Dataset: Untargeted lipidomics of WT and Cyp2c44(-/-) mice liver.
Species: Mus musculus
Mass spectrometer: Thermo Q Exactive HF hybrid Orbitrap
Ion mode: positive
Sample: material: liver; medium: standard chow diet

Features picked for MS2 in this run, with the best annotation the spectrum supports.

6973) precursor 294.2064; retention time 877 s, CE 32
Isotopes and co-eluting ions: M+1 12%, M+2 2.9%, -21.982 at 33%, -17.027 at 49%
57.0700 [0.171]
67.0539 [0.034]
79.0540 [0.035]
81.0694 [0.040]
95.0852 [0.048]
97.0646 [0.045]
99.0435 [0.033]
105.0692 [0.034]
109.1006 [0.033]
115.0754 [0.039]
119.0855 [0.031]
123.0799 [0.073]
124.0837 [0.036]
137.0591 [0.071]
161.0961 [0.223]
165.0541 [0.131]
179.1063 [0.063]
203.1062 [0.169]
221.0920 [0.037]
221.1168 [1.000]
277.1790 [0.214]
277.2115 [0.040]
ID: The ion is C17H28NO3+. (p = 1.00).
Peak formulas, by exact mass: 57.0700: C4H9+; 81.0694: C6H9+; 95.0852: C7H11+; 97.0646: C6H9O+; 137.0591: C8H9O2+; 161.0961: C11H13O+; 165.0541: C9H9O3+; 179.1063: C11H15O2+; 221.1168: C13H17O3+; 277.1790: C17H25O3+

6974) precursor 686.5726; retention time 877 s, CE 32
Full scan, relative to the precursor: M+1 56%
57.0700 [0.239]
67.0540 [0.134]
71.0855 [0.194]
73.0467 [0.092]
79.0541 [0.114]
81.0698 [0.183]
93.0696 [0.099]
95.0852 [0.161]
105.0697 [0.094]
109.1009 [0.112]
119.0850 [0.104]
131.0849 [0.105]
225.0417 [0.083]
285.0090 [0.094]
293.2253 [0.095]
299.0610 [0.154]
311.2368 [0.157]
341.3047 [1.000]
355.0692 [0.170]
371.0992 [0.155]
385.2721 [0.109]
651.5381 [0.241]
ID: [M+NH4]+ of DG 18:0_22:6, C43H72O5 (rule-based lipid annotation). Double-bond positions are not determined.
Peak formulas, by exact mass: 57.0700: C4H9+; 67.0540: C5H7+; 71.0855: C5H11+; 79.0541: C6H7+; 81.0698: C6H9+; 93.0696: C7H9+; 95.0852: C7H11+; 105.0697: C8H9+; 109.1009: C8H13+; 119.0850: C9H11+; 131.0849: C10H11+; 293.2253: C22H29+; 311.2368: C22H31O+; 341.3047: C21H41O3+; 385.2721: C25H37O3+; 651.5381: C43H71O4+

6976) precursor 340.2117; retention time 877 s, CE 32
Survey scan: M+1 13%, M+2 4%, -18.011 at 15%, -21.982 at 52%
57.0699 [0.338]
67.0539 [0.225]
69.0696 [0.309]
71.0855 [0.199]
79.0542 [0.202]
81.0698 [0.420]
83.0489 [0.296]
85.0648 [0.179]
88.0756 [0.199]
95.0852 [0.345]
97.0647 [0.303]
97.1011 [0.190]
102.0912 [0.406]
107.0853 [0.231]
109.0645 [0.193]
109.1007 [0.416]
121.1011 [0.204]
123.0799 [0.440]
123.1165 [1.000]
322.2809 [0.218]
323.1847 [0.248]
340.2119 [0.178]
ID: Tentative composition C18H30NO5+. (p = 0.74).
Peak formulas, by exact mass: 57.0699: C4H9+; 67.0539: C5H7+; 69.0696: C5H9+; 71.0855: C5H11+; 79.0542: C6H7+; 81.0698: C6H9+; 83.0489: C5H7O+; 85.0648: C5H9O+; 95.0852: C7H11+; 97.0647: C6H9O+; 97.1011: C7H13+; 107.0853: C8H11+; 109.0645: C7H9O+; 109.1007: C8H13+; 323.1847: C18H27O5+; 340.2119: precursor
